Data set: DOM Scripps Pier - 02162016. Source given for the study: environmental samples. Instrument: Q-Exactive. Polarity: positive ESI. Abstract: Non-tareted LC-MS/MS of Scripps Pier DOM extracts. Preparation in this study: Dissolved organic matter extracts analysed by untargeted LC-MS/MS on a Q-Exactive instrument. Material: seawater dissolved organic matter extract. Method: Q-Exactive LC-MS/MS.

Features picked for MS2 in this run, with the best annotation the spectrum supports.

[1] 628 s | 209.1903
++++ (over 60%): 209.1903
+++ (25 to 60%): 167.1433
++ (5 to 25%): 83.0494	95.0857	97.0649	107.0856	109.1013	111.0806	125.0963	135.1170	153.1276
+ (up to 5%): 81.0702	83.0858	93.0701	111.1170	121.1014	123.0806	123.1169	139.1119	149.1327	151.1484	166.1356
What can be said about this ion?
The ion is C14H25O+. (p = 1.00)

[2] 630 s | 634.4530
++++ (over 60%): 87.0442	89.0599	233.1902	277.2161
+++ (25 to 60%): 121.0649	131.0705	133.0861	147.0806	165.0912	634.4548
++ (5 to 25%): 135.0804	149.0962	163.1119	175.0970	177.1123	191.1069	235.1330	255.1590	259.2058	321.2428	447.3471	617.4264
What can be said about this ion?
C33H64NO10+; most likely C33H60O10 as [M+NH4]+. No structure assigned. (p = 0.99).
Ranked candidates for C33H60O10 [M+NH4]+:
  14% Nonoxynol-9, CCCCCCCCCc1ccc(OCCOCCOCCOCCOCCOCCOCCOCCOCCO)cc1
  4% COCCOCCOCCOCCOCCOCCOCCOCCOCCOc1ccc(C(C)(C)CC(C)(C)C)cc1 (in silico)
  4% CCCCCCCCc1ccc(OCCOCCOCCOCCOCCOCCOCCOCCOCCOC)cc1
  78% not listed

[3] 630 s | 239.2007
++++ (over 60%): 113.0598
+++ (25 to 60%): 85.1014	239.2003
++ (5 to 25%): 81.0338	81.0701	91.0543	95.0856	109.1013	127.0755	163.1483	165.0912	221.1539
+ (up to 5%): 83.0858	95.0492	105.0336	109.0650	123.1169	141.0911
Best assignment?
Main product ions: 127.0755 C7H11O2+, 113.0598 C6H9O2+, 109.1013 C8H13+, 95.0856 C7H11+, 91.0543 C7H7+, 85.1014 C6H13+. The ion is C15H27O2+. (p = 1.00)

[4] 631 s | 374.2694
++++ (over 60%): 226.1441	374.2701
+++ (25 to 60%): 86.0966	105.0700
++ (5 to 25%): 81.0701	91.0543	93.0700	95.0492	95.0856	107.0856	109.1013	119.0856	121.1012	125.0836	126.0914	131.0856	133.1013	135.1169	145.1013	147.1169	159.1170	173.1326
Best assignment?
C23H36NO3+; most likely C23H35NO3 as [M+H]+. No structure assigned. (p = 0.86)

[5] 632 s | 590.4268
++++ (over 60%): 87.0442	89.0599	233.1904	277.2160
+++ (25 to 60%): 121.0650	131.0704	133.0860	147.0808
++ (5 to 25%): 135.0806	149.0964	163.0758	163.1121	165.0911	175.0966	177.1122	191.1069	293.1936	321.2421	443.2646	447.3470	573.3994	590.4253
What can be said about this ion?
C31H60NO9+; most likely C31H56O9 as [M+NH4]+. No structure assigned. (p = 0.99)

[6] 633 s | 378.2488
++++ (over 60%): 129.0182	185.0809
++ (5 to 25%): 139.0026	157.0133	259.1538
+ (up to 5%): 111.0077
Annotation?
[M+NH4]+ of Tributyl citrate (C18H32O7); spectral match. CCCCOC(=O)CC(O)(CC(=O)OCCCC)C(=O)OCCCC

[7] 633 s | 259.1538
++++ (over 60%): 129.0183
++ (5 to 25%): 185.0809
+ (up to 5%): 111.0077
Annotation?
Peaks explained: 185.0809 C9H13O4+, 129.0183 C5H5O4+. The ion is C13H23O5+. (p = 0.97) Possibly an in-source product of 6.

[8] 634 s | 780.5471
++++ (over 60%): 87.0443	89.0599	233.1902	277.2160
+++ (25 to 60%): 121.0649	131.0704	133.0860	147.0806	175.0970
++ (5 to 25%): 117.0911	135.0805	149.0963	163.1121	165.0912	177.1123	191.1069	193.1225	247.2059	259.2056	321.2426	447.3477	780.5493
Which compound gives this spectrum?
Assigned ions: 277.2160 C18H29O2+, 233.1902 C16H25O+, 89.0599 C4H9O2+, 87.0443 C4H7O2+. C40H78NO13+; most likely C40H74O13 as [M+NH4]+. No structure assigned. (p = 0.91)

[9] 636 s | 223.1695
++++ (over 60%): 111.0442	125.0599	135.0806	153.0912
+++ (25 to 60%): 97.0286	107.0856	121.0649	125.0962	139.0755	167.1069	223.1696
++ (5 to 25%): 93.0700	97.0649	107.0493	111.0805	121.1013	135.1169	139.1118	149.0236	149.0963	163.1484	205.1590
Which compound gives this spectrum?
The ion is C14H23O2+. (p = 1.00)

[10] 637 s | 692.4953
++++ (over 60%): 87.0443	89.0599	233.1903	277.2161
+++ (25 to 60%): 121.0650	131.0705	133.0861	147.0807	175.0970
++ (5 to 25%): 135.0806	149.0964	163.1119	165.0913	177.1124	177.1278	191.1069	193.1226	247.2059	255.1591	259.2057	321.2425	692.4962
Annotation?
C36H70NO11+; most likely C36H66O11 as [M+NH4]+. No structure assigned. (p = 0.91).
Ranked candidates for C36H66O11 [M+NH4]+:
  10% CCCCCCCCCc1ccc(OCCOCCOCCOCCOCCOCCOCCOCCOCCOCCOC)cc1
  90% not listed

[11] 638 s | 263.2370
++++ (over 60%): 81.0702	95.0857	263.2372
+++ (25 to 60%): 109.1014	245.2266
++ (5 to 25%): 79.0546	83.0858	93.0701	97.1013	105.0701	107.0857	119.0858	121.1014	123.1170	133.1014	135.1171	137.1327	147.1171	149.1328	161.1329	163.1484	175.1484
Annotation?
Fragments: 245.2266 C18H29+, 109.1014 C8H13+, 95.0857 C7H11+, 81.0702 C6H9+. The ion is C18H31O+. (p = 1.00)

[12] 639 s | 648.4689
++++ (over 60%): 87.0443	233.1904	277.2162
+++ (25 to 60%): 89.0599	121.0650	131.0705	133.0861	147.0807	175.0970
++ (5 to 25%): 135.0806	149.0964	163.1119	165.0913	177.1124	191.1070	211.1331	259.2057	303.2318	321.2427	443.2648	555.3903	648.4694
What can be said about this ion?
Assigned ions: 277.2162 C18H29O2+, 233.1904 C16H25O+. C34H66NO10+; most likely C34H62O10 as [M+NH4]+. No structure assigned. (p = 0.92)

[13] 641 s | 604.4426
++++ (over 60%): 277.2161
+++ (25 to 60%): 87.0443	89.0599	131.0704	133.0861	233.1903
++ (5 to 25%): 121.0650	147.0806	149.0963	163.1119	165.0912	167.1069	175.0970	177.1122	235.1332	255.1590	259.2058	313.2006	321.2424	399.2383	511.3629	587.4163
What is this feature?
C32H62NO9+; most likely C32H58O9 as [M+NH4]+. No structure assigned. (p = 0.99)

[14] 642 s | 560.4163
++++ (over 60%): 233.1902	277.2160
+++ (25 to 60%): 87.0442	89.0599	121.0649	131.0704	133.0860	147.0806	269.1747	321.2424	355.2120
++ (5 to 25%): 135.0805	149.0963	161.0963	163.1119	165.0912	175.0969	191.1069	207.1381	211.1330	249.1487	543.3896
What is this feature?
Peaks explained: 277.2160 C18H29O2+, 233.1902 C16H25O+. C30H58NO8+; most likely C30H54O8 as [M+NH4]+. No structure assigned. (p = 0.99)

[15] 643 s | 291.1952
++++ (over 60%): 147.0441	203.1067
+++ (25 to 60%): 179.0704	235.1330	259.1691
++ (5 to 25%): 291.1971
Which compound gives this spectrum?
Fragment formulas: 235.1330 C14H19O3+, 203.1067 C13H15O2+, 179.0704 C10H11O3+, 147.0441 C9H7O2+. The ion is C18H27O3+. (p = 1.00)

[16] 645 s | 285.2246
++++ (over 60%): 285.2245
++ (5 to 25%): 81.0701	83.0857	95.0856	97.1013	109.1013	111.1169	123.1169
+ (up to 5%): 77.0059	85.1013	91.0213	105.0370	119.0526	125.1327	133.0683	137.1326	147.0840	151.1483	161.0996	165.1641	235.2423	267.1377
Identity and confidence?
Peaks explained: 109.1013 C8H13+, 95.0856 C7H11+. C17H33OS+; most likely C17H32OS as [M+H]+. No structure assigned. (p = 0.90)

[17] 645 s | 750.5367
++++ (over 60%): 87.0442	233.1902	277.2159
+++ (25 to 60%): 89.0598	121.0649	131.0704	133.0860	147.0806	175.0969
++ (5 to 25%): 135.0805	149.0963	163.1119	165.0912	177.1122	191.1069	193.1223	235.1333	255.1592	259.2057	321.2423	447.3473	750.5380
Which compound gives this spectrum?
C39H76NO12+; most likely C39H72O12 as [M+NH4]+. No structure assigned. (p = 0.97)

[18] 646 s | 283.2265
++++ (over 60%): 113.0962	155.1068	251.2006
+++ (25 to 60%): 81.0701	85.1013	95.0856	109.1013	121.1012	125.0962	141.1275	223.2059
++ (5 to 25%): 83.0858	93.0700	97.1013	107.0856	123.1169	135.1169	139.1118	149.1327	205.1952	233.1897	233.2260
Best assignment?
The ion is C17H31O3+. (p = 1.00)

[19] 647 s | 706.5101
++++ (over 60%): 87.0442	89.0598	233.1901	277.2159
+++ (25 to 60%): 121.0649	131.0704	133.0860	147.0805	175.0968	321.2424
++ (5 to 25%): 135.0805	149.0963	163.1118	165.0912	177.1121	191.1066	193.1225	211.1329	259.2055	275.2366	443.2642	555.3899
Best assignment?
Peaks explained: 277.2159 C18H29O2+, 233.1901 C16H25O+, 147.0805 C10H11O+, 131.0704 C6H11O3+, 121.0649 C8H9O+, 87.0442 C4H7O2+. C37H72NO11+; most likely C37H68O11 as [M+NH4]+. No structure assigned. (p = 0.93)

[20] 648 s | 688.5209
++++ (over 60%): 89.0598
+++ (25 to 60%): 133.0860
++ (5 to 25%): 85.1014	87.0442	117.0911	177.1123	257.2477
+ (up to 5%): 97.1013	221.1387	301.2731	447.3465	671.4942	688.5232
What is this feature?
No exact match. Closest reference: Polidocanol, CCCCCCCCCCCCOCCOCCOCCOCCOCCOCCOCCOCCOCCO ([M+NH4]+ 600.4681), shifted by +88.0524 (+C4H8O2). Likely C34H70O12, observed as [M+NH4]+. Treat the relationship as a lead only.
